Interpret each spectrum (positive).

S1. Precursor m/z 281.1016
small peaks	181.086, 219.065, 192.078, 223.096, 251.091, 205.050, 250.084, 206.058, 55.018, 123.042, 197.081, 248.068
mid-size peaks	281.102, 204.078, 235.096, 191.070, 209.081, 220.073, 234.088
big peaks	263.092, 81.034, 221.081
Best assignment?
Ion formula C14H17O6+; adduct and structure open. tR 2.1 min.

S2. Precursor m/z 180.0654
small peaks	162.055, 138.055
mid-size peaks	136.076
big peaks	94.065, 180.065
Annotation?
C9H9NO3, seen as [M+H]+. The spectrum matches 4-Acetamidobenzoic acid, CC(=O)Nc1ccc(C(=O)O)cc1 (MSI level 2). tR 1.9 min.

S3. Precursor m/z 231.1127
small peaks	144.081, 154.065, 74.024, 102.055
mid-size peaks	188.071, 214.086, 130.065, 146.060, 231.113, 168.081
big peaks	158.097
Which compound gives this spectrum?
Putatively Tetrahydroharman-3-carboxylic acid (C13H14N2O2, [M+H]+): CC1NC(C(=O)O)Cc2c1[nH]c1ccccc21 Isomers are not excluded. tR 1.8 min.

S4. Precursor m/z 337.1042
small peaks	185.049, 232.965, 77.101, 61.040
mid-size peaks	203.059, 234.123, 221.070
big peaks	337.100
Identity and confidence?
Unassigned. tR 1.6 min.

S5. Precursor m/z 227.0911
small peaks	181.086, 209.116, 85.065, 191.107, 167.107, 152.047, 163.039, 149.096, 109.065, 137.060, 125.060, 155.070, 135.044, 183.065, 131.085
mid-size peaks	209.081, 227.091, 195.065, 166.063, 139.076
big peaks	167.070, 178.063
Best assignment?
Main product ions: 209.081 C11H13O4+, 167.070 C9H11O3+. Ion formula C11H15O5+; adduct and structure open. tR 2.0 min.

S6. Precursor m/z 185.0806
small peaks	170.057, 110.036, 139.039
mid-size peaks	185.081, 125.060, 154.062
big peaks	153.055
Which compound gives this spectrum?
Peaks explained: 153.055 C8H9O3+, 139.039 C7H7O3+, 125.060 C7H9O2+. C9H12O4, seen as [M+H]+. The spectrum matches 3,4,5-Trimethoxyphenol, COc1cc(O)cc(OC)c1OC (MSI level 2). tR 2.1 min.

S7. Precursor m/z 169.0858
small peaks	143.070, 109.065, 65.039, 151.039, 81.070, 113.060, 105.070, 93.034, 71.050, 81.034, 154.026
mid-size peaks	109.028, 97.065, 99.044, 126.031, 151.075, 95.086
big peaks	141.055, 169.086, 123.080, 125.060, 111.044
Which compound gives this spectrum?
Main product ions: 141.055 C7H9O3+, 123.080 C8H11O+. Ion formula C9H13O3+; adduct and structure open. tR 1.8 min.

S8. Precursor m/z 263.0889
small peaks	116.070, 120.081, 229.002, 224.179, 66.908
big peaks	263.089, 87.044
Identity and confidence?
Ion formula C12H16NaO5+; adduct and structure open. This ion alone may not settle the call. tR 1.6 min.

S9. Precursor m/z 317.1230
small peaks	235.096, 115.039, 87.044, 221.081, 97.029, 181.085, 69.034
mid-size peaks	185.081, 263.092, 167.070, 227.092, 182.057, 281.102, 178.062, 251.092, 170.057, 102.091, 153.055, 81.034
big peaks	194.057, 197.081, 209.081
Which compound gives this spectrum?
C14H21O8+; most likely C14H20O8 as [M+H]+. No structure assigned. tR 2.0 min.

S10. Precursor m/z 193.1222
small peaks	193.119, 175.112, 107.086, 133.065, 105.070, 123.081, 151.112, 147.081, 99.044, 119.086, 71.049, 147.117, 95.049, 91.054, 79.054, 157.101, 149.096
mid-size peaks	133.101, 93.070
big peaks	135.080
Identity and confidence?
Peaks explained: 135.080 C9H11O+, 133.101 C10H13+. Ion formula C12H17O2+; adduct and structure open. tR 2.0 min.

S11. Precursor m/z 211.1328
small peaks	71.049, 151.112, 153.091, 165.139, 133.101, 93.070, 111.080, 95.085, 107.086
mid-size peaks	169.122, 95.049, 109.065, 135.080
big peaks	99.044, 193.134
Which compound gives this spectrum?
Ion formula C12H19O3+; adduct and structure open. tR 2.0 min.

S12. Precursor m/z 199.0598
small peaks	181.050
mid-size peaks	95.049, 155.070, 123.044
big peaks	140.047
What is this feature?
[M+H]+, C9H10O5, COc1cc(C(=O)O)cc(OC)c1O, Syringic acid [level 2]. tR 2.1 min.

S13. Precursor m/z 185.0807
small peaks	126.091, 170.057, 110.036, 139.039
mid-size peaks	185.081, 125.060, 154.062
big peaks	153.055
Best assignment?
Level 2: 3,4,5-Trimethoxyphenol | C9H12O4 | [M+H]+ | COc1cc(O)cc(OC)c1OC. tR 1.5 min.

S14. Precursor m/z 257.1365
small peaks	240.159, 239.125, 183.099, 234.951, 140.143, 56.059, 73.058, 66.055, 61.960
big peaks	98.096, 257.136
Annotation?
No confident match or formula. tR 1.8 min.

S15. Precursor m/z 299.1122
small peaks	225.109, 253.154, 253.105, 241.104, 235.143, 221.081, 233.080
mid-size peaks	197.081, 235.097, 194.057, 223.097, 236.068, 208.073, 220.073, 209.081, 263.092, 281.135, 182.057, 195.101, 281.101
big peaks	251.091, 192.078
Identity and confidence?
Ion formula C14H19O7+; adduct and structure open. tR 2.0 min.

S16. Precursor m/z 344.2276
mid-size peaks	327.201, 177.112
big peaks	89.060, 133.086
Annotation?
Best structure, with high confidence: heptaethylene glycol, OCCOCCOCCOCCOCCOCCOCCO (C14H30O8, [M+NH4]+). tR 2.1 min.
Chance of each structure for C14H30O8 [M+NH4]+: heptaethylene glycol, OCCOCCOCCOCCOCCOCCOCCO, p=0.96; other, p=0.04

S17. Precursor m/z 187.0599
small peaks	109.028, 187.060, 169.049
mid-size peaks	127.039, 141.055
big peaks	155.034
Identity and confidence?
Fragments: 155.034 C7H7O4+, 141.055 C7H9O3+, 127.039 C6H7O3+, 109.028 C6H5O2+. C8H11O5+; most likely C8H10O5 as [M+H]+. No structure assigned. tR 1.5 min.
Chance of each structure for C8H10O5 [M+H]+: 5,6-dimethoxybenzene-1,2,4-triol, COc1c(O)cc(O)c(O)c1OC, p=0.08; 3,6-dimethoxybenzene-1,2,4-triol, COc1cc(O)c(OC)c(O)c1O (in silico), p=0.07; 2,4-dimethoxybenzene-1,3,5-triol, COc1c(O)cc(O)c(OC)c1O, p=0.04; 4R-Talactone B, COC(=O)CC1=C(O)C(=O)OC1C, p=0.04; other, p=0.77

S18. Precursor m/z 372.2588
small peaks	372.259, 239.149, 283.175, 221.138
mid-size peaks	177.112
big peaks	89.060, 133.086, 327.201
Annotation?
Fragments: 133.086 C6H13O3+, 89.060 C4H9O2+. C16H38NO8+; most likely C16H34O8 as [M+NH4]+. No structure assigned. tR 2.1 min.
Chance of each structure for C16H34O8 [M+NH4]+: CCOCCOCCOCCOCCOCCOCCOCCO, p=0.20; other, p=0.80

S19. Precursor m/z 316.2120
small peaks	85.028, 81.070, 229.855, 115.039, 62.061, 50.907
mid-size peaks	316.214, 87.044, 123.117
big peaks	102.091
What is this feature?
C16H30NO5+; most likely C16H29NO5 as [M+H]+. No structure assigned. tR 1.8 min.
Chance of each structure for C16H29NO5 [M+H]+: COC(=O)CCC(=O)OCCN1C(C)(C)CC(O)CC1(C)C, p=0.10; CC1(C)CC(OC(=O)CCCC(=O)O)CC(C)(C)N1CCO (in silico), p=0.04; COC(=O)CCC(=O)OC1CC(C)(C)N(CCO)C(C)(C)C1 (in silico), p=0.04; other, p=0.82

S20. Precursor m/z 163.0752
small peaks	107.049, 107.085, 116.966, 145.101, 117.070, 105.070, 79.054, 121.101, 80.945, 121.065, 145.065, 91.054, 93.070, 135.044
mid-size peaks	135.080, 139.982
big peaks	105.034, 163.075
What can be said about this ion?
Ion formula C10H11O2+; adduct and structure open. tR 1.7 min.

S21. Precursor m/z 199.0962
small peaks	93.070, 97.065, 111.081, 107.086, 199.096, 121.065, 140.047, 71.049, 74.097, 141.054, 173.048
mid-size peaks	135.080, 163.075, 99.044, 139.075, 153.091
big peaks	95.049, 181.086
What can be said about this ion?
C10H15O4+; most likely C10H14O4 as [M+H]+. No structure assigned. tR 1.7 min.

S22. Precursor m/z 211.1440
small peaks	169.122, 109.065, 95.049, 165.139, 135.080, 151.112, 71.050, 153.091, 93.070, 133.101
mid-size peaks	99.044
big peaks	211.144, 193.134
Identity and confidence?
C11H19N2O2+; most likely C11H18N2O2 as [M+H]+. No structure assigned. tR 1.7 min.
Chance of each structure for C11H18N2O2 [M+H]+: 8-(1H-imidazol-5-yl)octanoic acid, O=C(O)CCCCCCCc1cnc[nH]1, p=0.49; other, p=0.51

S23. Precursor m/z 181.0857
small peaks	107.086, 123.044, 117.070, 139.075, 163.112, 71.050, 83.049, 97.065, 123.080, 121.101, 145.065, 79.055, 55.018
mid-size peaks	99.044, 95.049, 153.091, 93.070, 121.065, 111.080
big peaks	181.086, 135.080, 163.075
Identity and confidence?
Ion formula C10H13O3+; adduct and structure open. tR 1.6 min.

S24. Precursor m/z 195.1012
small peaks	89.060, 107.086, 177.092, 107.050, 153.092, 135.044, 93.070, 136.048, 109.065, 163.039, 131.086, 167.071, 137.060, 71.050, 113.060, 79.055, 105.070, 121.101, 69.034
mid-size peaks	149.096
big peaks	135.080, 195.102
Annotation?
Ion formula C11H15O3+; adduct and structure open. tR 1.5 min.

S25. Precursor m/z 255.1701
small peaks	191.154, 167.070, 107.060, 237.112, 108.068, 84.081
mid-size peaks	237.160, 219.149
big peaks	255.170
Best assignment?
C13H23N2O3+; most likely C13H22N2O3 as [M+H]+. No structure assigned. tR 2.1 min.
Chance of each structure for C13H22N2O3 [M+H]+: O=C(O)CCCCCCCCC(O)c1cnc[nH]1 (in silico), p=0.11; other, p=0.89

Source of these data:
Organism: Homo sapiens
MS platform: Q Exactive
This injection: method: C18 reverse phase, positive ESI, Q Exactive; treatment: bacteriophage therapy with antibiotics; clinical group: Staphylococcus aureus device infection; time: day 20; extract: ethanol-water (9:1); material: feces swab
Study: Bacteriophage
